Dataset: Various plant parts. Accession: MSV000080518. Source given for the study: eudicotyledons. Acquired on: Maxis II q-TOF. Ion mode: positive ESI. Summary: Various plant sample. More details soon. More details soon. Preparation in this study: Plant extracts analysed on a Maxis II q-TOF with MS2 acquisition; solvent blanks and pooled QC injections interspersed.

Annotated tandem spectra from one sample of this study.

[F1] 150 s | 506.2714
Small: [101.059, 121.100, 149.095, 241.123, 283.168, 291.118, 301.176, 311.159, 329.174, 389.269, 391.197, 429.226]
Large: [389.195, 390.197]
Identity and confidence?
C27H40NO8+; most likely C27H36O8 as [M+NH4]+. No structure assigned.
Assigned peaks: 283.168 C19H23O2+ | 329.174 C20H25O4+ | 389.195 C22H29O6+ | 429.226 C25H33O6+

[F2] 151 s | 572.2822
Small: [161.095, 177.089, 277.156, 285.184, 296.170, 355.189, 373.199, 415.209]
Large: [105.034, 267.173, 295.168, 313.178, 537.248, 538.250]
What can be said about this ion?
C31H42NO9+; most likely C31H38O9 as [M+NH4]+. No structure assigned.
Assigned peaks: 105.034 C7H5O+ | 161.095 C11H13O+ | 177.089 C11H13O2+ | 267.173 C19H23O+ | 277.156 C20H21O+ | 285.184 C19H25O2+ | 295.168 C20H23O2+ | 313.178 C20H25O3+ | 355.189 C22H27O4+ | 373.199 C22H29O5+ | 415.209 C24H31O6+ | 537.248 C31H37O8+

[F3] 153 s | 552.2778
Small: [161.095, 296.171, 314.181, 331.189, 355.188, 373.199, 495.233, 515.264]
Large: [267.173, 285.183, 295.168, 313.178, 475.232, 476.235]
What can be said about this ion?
C28H42NO10+; most likely C28H38O10 as [M+NH4]+. No structure assigned.
Assigned peaks: 161.095 C11H13O+ | 267.173 C19H23O+ | 285.183 C19H25O2+ | 295.168 C20H23O2+ | 313.178 C20H25O3+ | 331.189 C20H27O4+ | 355.188 C22H27O4+ | 373.199 C22H29O5+ | 475.232 C26H35O8+
Possible structures for C28H38O10 [M+NH4]+ (probability): C=C1C(OC(C)=O)CC(=O)C(C)(C)C=CC(C)C(=O)C2(OC(C)=O)CC(C)C(OC(C)=O)C2C1OC(C)=O (18%) | CC(=O)OC1C(=O)C(C)=CC23OC2(CC(C)C3OC(C)=O)C(OC(C)=O)C(C)C(OC(C)=O)C2C1C2(C)C (7%) | CC(=O)OC1C(C)=CC23OC2(CC(C)C3=O)C(OC(C)=O)C(C)C(OC(C)=O)C2C(C1OC(C)=O)C2(C)C (5%) | CC(=O)OC1C(C)=CC23OC2(CC(C)C3OC(C)=O)C(=O)C(C)C(OC(C)=O)C2C(C1OC(C)=O)C2(C)C (4%) | not listed (66%)

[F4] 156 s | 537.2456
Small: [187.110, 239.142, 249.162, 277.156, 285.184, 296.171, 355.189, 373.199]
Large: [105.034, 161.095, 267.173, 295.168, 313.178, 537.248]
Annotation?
Ion formula C31H37O8+; adduct and structure open.
Assigned peaks: 105.034 C7H5O+ | 161.095 C11H13O+ | 187.110 C13H15O+ | 239.142 C17H19O+ | 249.162 C19H21+ | 267.173 C19H23O+ | 277.156 C20H21O+ | 285.184 C19H25O2+ | 295.168 C20H23O2+ | 313.178 C20H25O3+ | 355.189 C22H27O4+ | 373.199 C22H29O5+ | 537.248 precursor

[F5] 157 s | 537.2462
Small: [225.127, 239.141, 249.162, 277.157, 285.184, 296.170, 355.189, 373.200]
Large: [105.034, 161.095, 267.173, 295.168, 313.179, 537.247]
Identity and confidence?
Ion formula C31H37O8+; adduct and structure open.
Assigned peaks: 105.034 C7H5O+ | 161.095 C11H13O+ | 225.127 C16H17O+ | 239.141 C17H19O+ | 249.162 C19H21+ | 267.173 C19H23O+ | 277.157 C20H21O+ | 285.184 C19H25O2+ | 295.168 C20H23O2+ | 313.179 C20H25O3+ | 355.189 C22H27O4+ | 373.200 C22H29O5+ | 537.247 precursor

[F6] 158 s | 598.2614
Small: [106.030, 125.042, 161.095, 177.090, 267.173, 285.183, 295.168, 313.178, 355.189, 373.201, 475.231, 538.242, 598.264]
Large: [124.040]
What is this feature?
C32H40NO10+; most likely C32H39NO10 as [M+H]+. No structure assigned.
Assigned peaks: 106.030 C6H4NO+ | 124.040 C6H6NO2+ | 161.095 C11H13O+ | 177.090 C11H13O2+ | 267.173 C19H23O+ | 285.183 C19H25O2+ | 295.168 C20H23O2+ | 313.178 C20H25O3+ | 373.201 C22H29O5+ | 475.231 C26H35O8+ | 598.264 precursor

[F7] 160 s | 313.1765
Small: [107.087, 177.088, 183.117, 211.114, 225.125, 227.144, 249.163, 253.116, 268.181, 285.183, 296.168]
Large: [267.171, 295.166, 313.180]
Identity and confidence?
Ion formula C20H25O3+; adduct and structure open. Possibly formed in the source.
Assigned peaks: 107.087 C8H11+ | 183.117 C14H15+ | 225.125 C16H17O+ | 227.144 C16H19O+ | 249.163 C19H21+ | 267.171 C19H23O+ | 285.183 C19H25O2+ | 295.166 C20H23O2+ | 313.180 precursor

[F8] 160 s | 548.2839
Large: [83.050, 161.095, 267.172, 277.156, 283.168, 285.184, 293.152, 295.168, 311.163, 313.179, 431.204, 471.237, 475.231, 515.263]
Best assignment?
C29H42NO9+; most likely C29H38O9 as [M+NH4]+. No structure assigned. Class: Prenol lipids.
Assigned peaks: 83.050 C5H7O+ | 161.095 C11H13O+ | 267.172 C19H23O+ | 277.156 C20H21O+ | 283.168 C19H23O2+ | 285.184 C19H25O2+ | 293.152 C20H21O2+ | 295.168 C20H23O2+ | 311.163 C20H23O3+ | 313.179 C20H25O3+ | 431.204 C24H31O7+ | 471.237 C27H35O7+ | 475.231 C26H35O8+

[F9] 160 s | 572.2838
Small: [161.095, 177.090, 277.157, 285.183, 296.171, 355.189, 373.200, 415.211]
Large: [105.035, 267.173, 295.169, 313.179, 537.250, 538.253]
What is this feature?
C31H42NO9+; most likely C31H38O9 as [M+NH4]+. No structure assigned.
Assigned peaks: 105.035 C7H5O+ | 161.095 C11H13O+ | 177.090 C11H13O2+ | 267.173 C19H23O+ | 277.157 C20H21O+ | 285.183 C19H25O2+ | 295.169 C20H23O2+ | 313.179 C20H25O3+ | 355.189 C22H27O4+ | 373.200 C22H29O5+ | 415.211 C24H31O6+ | 537.250 C31H37O8+

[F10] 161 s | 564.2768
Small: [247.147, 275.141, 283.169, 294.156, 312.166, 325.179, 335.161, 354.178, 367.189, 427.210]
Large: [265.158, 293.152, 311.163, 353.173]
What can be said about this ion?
C29H42NO10+; most likely C29H38O10 as [M+NH4]+. No structure assigned.
Assigned peaks: 247.147 C19H19+ | 265.158 C19H21O+ | 275.141 C20H19O+ | 283.169 C19H23O2+ | 293.152 C20H21O2+ | 311.163 C20H23O3+ | 325.179 C21H25O3+ | 353.173 C22H25O4+ | 367.189 C23H27O4+ | 427.210 C25H31O6+

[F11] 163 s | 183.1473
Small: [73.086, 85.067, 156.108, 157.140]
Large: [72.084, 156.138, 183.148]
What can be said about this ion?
C10H19N2O+; most likely C10H18N2O as [M+H]+. No structure assigned.
Assigned peaks: 156.138 C9H18NO+ | 183.148 precursor
Possible structures (probability): N-(1-cyano-2-methylpropyl)-3-methylbutanamide, CC(C)CC(=O)NC(C#N)C(C)C as [M+H]+ (8%) | Valrocemide, CCCC(CCC)C(=O)NCC(N)=O as [M+H-H2O]+ (4%) | N-(1-cyano-2-methylpropyl)-2,2-dimethylpropanamide, CC(C)C(C#N)NC(=O)C(C)(C)C as [M+H]+ (4%) | not listed (84%)

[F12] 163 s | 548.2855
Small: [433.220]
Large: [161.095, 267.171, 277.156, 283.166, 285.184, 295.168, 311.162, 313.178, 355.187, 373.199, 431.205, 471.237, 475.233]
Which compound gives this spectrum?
C29H42NO9+; most likely C29H38O9 as [M+NH4]+. No structure assigned.
Assigned peaks: 161.095 C11H13O+ | 267.171 C19H23O+ | 277.156 C20H21O+ | 283.166 C19H23O2+ | 285.184 C19H25O2+ | 295.168 C20H23O2+ | 311.162 C20H23O3+ | 313.178 C20H25O3+ | 355.187 C22H27O4+ | 373.199 C22H29O5+ | 431.205 C24H31O7+ | 433.220 C24H33O7+ | 471.237 C27H35O7+ | 475.233 C26H35O8+

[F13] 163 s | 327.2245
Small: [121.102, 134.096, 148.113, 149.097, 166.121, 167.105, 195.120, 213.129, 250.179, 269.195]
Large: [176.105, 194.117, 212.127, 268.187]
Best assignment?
C17H31N2O4+; most likely C17H27NO4 as [M+NH4]+. No structure assigned.
Assigned peaks: 121.102 C9H13+ | 134.096 C9H12N+ | 148.113 C10H14N+ | 149.097 C10H13O+ | 166.121 C10H16NO+ | 167.105 C10H15O2+ | 176.105 C11H14NO+ | 194.117 C11H16NO2+ | 212.127 C11H18NO3+ | 250.179 C15H24NO2+ | 268.187 C15H26NO3+

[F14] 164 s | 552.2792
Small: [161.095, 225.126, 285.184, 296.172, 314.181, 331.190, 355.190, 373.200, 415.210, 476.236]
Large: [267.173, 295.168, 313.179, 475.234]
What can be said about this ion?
C28H42NO10+; most likely C28H38O10 as [M+NH4]+. No structure assigned.
Assigned peaks: 161.095 C11H13O+ | 225.126 C16H17O+ | 267.173 C19H23O+ | 285.184 C19H25O2+ | 295.168 C20H23O2+ | 313.179 C20H25O3+ | 331.190 C20H27O4+ | 355.190 C22H27O4+ | 373.200 C22H29O5+ | 415.210 C24H31O6+ | 475.234 C26H35O8+
Possible structures for C28H38O10 [M+NH4]+ (probability): C=C1C(OC(C)=O)CC(=O)C(C)(C)C=CC(C)C(=O)C2(OC(C)=O)CC(C)C(OC(C)=O)C2C1OC(C)=O (18%) | CC(=O)OC1C(=O)C(C)=CC23OC2(CC(C)C3OC(C)=O)C(OC(C)=O)C(C)C(OC(C)=O)C2C1C2(C)C (7%) | CC(=O)OC1C(C)=CC23OC2(CC(C)C3=O)C(OC(C)=O)C(C)C(OC(C)=O)C2C(C1OC(C)=O)C2(C)C (5%) | CC(=O)OC1C(C)=CC23OC2(CC(C)C3OC(C)=O)C(=O)C(C)C(OC(C)=O)C2C(C1OC(C)=O)C2(C)C (4%) | not listed (66%)

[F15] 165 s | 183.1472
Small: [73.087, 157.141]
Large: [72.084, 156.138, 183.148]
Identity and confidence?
C10H19N2O+; most likely C10H18N2O as [M+H]+. No structure assigned.
Assigned peaks: 156.138 C9H18NO+ | 183.148 precursor
Possible structures (probability): N-(1-cyano-2-methylpropyl)-3-methylbutanamide, CC(C)CC(=O)NC(C#N)C(C)C as [M+H]+ (8%) | Valrocemide, CCCC(CCC)C(=O)NCC(N)=O as [M+H-H2O]+ (4%) | N-(1-cyano-2-methylpropyl)-2,2-dimethylpropanamide, CC(C)C(C#N)NC(=O)C(C)(C)C as [M+H]+ (4%) | not listed (84%)

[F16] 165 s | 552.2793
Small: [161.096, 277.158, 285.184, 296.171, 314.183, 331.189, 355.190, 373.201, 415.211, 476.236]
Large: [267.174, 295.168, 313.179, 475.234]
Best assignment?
C28H42NO10+; most likely C28H38O10 as [M+NH4]+. No structure assigned.
Assigned peaks: 161.096 C11H13O+ | 267.174 C19H23O+ | 277.158 C20H21O+ | 285.184 C19H25O2+ | 295.168 C20H23O2+ | 313.179 C20H25O3+ | 331.189 C20H27O4+ | 355.190 C22H27O4+ | 373.201 C22H29O5+ | 415.211 C24H31O6+ | 475.234 C26H35O8+
Possible structures for C28H38O10 [M+NH4]+ (probability): C=C1C(OC(C)=O)CC(=O)C(C)(C)C=CC(C)C(=O)C2(OC(C)=O)CC(C)C(OC(C)=O)C2C1OC(C)=O (18%) | CC(=O)OC1C(=O)C(C)=CC23OC2(CC(C)C3OC(C)=O)C(OC(C)=O)C(C)C(OC(C)=O)C2C1C2(C)C (7%) | CC(=O)OC1C(C)=CC23OC2(CC(C)C3=O)C(OC(C)=O)C(C)C(OC(C)=O)C2C(C1OC(C)=O)C2(C)C (5%) | CC(=O)OC1C(C)=CC23OC2(CC(C)C3OC(C)=O)C(=O)C(C)C(OC(C)=O)C2C(C1OC(C)=O)C2(C)C (4%) | not listed (66%)

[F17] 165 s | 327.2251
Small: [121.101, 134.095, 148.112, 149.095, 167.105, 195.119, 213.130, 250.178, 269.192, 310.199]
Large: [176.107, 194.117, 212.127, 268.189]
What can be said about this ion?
C17H31N2O4+; most likely C17H27NO4 as [M+NH4]+. No structure assigned.
Assigned peaks: 121.101 C9H13+ | 134.095 C9H12N+ | 148.112 C10H14N+ | 149.095 C10H13O+ | 167.105 C10H15O2+ | 176.107 C11H14NO+ | 194.117 C11H16NO2+ | 212.127 C11H18NO3+ | 250.178 C15H24NO2+ | 268.189 C15H26NO3+ | 310.199 C17H28NO4+

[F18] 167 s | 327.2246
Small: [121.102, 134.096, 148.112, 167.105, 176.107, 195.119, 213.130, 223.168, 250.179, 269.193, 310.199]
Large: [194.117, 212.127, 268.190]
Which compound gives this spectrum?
C17H31N2O4+; most likely C17H27NO4 as [M+NH4]+. No structure assigned.
Assigned peaks: 121.102 C9H13+ | 134.096 C9H12N+ | 148.112 C10H14N+ | 167.105 C10H15O2+ | 176.107 C11H14NO+ | 194.117 C11H16NO2+ | 212.127 C11H18NO3+ | 223.168 C14H23O2+ | 250.179 C15H24NO2+ | 268.190 C15H26NO3+ | 310.199 C17H28NO4+

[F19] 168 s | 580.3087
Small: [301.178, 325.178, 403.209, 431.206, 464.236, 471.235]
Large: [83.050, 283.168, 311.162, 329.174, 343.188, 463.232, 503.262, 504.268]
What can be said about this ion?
C30H46NO10+; most likely C30H42O10 as [M+NH4]+. No structure assigned. Class: Prenol lipids.
Assigned peaks: 83.050 C5H7O+ | 283.168 C19H23O2+ | 301.178 C19H25O3+ | 311.162 C20H23O3+ | 325.178 C21H25O3+ | 329.174 C20H25O4+ | 343.188 C21H27O4+ | 403.209 C23H31O6+ | 431.206 C24H31O7+ | 463.232 C25H35O8+ | 471.235 C27H35O7+ | 503.262 C28H39O8+

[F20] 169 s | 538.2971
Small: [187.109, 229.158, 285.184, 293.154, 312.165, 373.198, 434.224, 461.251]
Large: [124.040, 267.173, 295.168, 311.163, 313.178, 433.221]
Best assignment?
Ion formula C28H44NO9+; adduct and structure open.
Assigned peaks: 187.109 C13H15O+ | 229.158 C16H21O+ | 267.173 C19H23O+ | 285.184 C19H25O2+ | 293.154 C20H21O2+ | 295.168 C20H23O2+ | 313.178 C20H25O3+ | 373.198 C22H29O5+ | 433.221 C24H33O7+ | 461.251 C26H37O7+
